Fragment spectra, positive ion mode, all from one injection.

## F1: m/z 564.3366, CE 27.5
67.055 41 C5H7+
69.071 16 C5H9+
79.055 24 C6H7+
81.070 52 C6H9+
91.054 20 C7H7+
93.070 38 C7H9+
107.086 23 C8H11+
149.132 19 C11H17+
159.116 20 C12H15+
177.127 26 C12H17O+
255.159 43 C14H23O4+
269.174 100 C15H25O4+
275.200 18 C18H27O2+
349.237 40
What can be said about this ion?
C27H50NO11+; most likely C27H46O11 as [M+NH4]+. No structure assigned. Estimated probability 0.95.

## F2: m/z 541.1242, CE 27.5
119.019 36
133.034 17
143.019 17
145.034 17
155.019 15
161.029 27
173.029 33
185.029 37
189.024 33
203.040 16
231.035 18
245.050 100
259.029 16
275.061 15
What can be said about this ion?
Unassigned.

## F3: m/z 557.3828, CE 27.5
67.055 39 C5H7+
79.055 36 C6H7+
81.070 38 C6H9+
91.055 37 C7H7+
93.070 34 C7H9+
95.086 28 C7H11+
105.070 35 C8H9+
119.086 30 C9H11+
131.085 31 C10H11+
143.085 28 C11H11+
447.325 25
465.336 26 C31H45O3+ loss of C3H8O3
539.373 100 C34H51O5+ loss of H2O
557.384 56 C34H53O6+ precursor
What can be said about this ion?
Composition C34H53O6+; not identified further. Estimated probability 1.00.

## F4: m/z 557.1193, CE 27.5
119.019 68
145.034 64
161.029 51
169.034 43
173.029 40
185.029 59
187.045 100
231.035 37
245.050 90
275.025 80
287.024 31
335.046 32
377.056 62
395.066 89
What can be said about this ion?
No confident match or formula.

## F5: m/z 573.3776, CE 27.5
55.055 28 C4H7+
67.055 60 C5H7+
79.055 69 C6H7+
81.070 100 C6H9+
91.055 55 C7H7+
93.070 54 C7H9+
95.086 35 C7H11+
105.070 52 C8H9+
109.065 30 C7H9O+
119.086 36 C9H11+
147.117 35 C11H15+
275.200 68 C18H27O2+
281.174 31 C16H25O4+
555.368 26 C34H51O6+ loss of H2O
Annotation?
Composition C34H53O7+; not identified further. Estimated probability 0.95.

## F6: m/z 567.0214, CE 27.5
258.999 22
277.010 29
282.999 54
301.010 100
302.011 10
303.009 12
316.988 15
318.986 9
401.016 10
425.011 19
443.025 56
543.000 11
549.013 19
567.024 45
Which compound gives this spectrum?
No annotation.

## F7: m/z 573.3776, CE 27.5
55.055 37 C4H7+
67.055 73 C5H7+
79.055 100 C6H7+
81.070 90 C6H9+
91.055 82 C7H7+
93.070 82 C7H9+
95.086 50 C7H11+
105.070 80 C8H9+
107.086 48 C8H11+
119.086 51 C9H11+
147.117 48 C11H15+
275.200 96 C18H27O2+
281.174 45
555.368 40 C34H51O6+ loss of H2O
Annotation?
Composition C34H53O7+; not identified further. Estimated probability 0.95.

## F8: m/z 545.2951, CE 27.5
55.055 77 C4H7+
67.055 73 C5H7+
79.055 65 C6H7+
81.034 76 C5H5O+
81.070 81 C6H9+
83.086 45 C6H11+
91.055 47 C7H7+
93.070 57 C7H9+
97.102 46 C7H13+
119.086 45 C9H11+
193.122 44 C12H17O2+
273.185 48 C18H25O2+
291.195 100 C18H27O3+
365.232 81 C21H33O5+
What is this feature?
Composition C27H45O11+; not identified further. Estimated probability 0.96.

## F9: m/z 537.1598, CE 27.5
69.071 27 C5H9+
137.059 32 C8H9O2+
257.044 49 C14H9O5+
273.039 41 C14H9O6+
284.031 21
285.039 99 C15H9O6+
297.039 100 C16H9O6+
303.049 79
315.049 44 C16H11O7+
327.049 54 C17H11O7+
369.059 26
381.058 24
417.117 24 C21H21O9+
441.117 29 C23H21O9+ loss of C2H8O4
Best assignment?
C25H29O13+; most likely C25H28O13 as [M+H]+. No structure assigned. Estimated probability 0.95.

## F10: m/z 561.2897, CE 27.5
61.029 23 C2H5O2+
67.055 21 C5H7+
79.055 20 C6H7+
81.070 20 C6H9+
83.050 18 C5H7O+
85.029 21 C4H5O2+
91.055 24 C7H7+
93.070 17 C7H9+
97.029 16 C5H5O2+
105.070 17 C8H9+
109.065 22 C7H9O+
271.169 25 C18H23O2+
289.179 61 C18H25O3+
363.216 100 C21H31O5+
Identity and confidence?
Composition C27H45O12+; not identified further. Estimated probability 0.99.

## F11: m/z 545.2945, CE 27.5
55.055 49 C4H7+
67.055 80 C5H7+
79.055 63 C6H7+
81.034 51 C5H5O+
81.070 100 C6H9+
91.055 47 C7H7+
93.070 49 C7H9+
95.086 35 C7H11+
97.102 39 C7H13+
105.070 56 C8H9+
119.086 35 C9H11+
273.185 48 C18H25O2+
291.195 97
365.231 99
Identity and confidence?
Composition C27H45O11+; not identified further. Estimated probability 0.96.

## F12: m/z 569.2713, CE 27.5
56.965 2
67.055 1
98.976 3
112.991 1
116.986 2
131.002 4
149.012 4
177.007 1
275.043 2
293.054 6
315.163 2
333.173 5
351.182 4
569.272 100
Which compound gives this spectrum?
No annotation.

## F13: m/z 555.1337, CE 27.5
73.029 25 C3H5O2+
257.044 29 C14H9O5+
273.039 90 C14H9O6+
285.039 19 C15H9O6+
299.054 25
303.049 100 C15H11O7+
327.049 42
339.049 12
351.050 10
357.060 22 C18H13O8+
369.060 18
387.071 18 C19H15O9+
405.081 41
423.092 10 C19H19O11+
What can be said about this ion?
C24H27O15+; most likely C24H26O15 as [M+H]+. No structure assigned. Likely class: Benzopyrans. Estimated probability 1.00.

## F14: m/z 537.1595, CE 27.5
137.059 16 C8H9O2+
284.031 24 C15H8O6+•
285.039 35 C15H9O6+
297.039 100 C16H9O6+
315.049 61
327.050 49 C17H11O7+
341.065 25
345.060 22 C17H13O8+
369.059 26
381.060 27
393.060 17
411.070 19
441.117 33
501.138 19
Which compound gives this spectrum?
C25H29O13+; most likely C25H28O13 as [M+H]+. No structure assigned. Estimated probability 0.96.

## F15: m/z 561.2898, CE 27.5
57.034 13 C3H5O+
61.029 17 C2H5O2+
67.055 19 C5H7+
79.055 24 C6H7+
81.070 36 C6H9+
83.050 24 C5H7O+
85.029 13 C4H5O2+
91.055 19 C7H7+
93.070 17 C7H9+
105.070 13 C8H9+
109.065 17 C7H9O+
271.170 14 C18H23O2+
289.179 76 C18H25O3+
363.216 100 C21H31O5+
Annotation?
Composition C27H45O12+; not identified further. Estimated probability 0.99.

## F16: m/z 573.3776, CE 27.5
55.055 23 C4H7+
67.055 57 C5H7+
79.055 67 C6H7+
81.070 100 C6H9+
91.055 58 C7H7+
93.070 52 C7H9+
95.086 34 C7H11+
105.070 46 C8H9+
107.086 23 C8H11+
109.065 23 C7H9O+
119.086 35 C9H11+
147.117 40 C11H15+
275.200 50 C18H27O2+
573.378 22 C34H53O7+ precursor
What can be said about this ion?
Composition C34H53O7+; not identified further. Estimated probability 0.95.

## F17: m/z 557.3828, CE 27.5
67.055 46 C5H7+
79.055 40 C6H7+
81.070 44 C6H9+
91.055 41 C7H7+
93.070 40 C7H9+
95.086 31 C7H11+
105.070 39 C8H9+
119.086 34 C9H11+
131.086 33 C10H11+
143.085 32 C11H11+
145.101 32 C11H13+
465.336 32 C31H45O3+ loss of C3H8O3
539.373 100 C34H51O5+ loss of H2O
557.383 53 C34H53O6+ precursor
Identity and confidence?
Composition C34H53O6+; not identified further. Estimated probability 1.00.

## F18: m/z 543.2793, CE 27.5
55.055 17 C4H7+
67.055 23 C5H7+
79.055 20 C6H7+
81.070 26 C6H9+
83.050 27 C5H7O+
91.055 21 C7H7+
93.070 15 C7H9+
99.044 15 C5H7O2+
105.070 13 C8H9+
121.029 32 C7H5O2+
125.060 13 C7H9O2+
285.039 15 C15H9O6+
289.179 77 C18H25O3+
363.216 100 C21H31O5+
What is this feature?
Composition C27H43O11+; not identified further. Estimated probability 0.96.

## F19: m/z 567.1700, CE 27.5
137.060 32 C8H9O2+
209.081 40 C11H13O4+
269.081 30 C16H13O4+
299.091 37 C17H15O5+
303.050 60 C15H11O7+
327.086 31 C18H15O6+
399.107 42 C21H19O8+
417.118 36 C21H21O9+
429.118 65 C22H21O9+
447.128 100 C22H23O10+
471.128 32 C24H23O10+ loss of C2H8O4
513.139 35 C26H25O11+ loss of 3 H2O
531.150 47 C26H27O12+ loss of 2 H2O
549.160 54 C26H29O13+ loss of H2O
Which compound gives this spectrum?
Composition C26H31O14+; not identified further. Estimated probability 1.00.

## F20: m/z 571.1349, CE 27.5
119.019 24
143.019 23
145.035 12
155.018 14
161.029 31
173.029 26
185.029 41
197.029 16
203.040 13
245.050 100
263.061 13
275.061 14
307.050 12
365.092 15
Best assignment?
Unassigned.

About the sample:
Study organism: Bombax ceiba
Mass spectrometer: Q Exactive
Project: Reference metabolome of Bombax ceiba, several tissues, redundant spectra removed
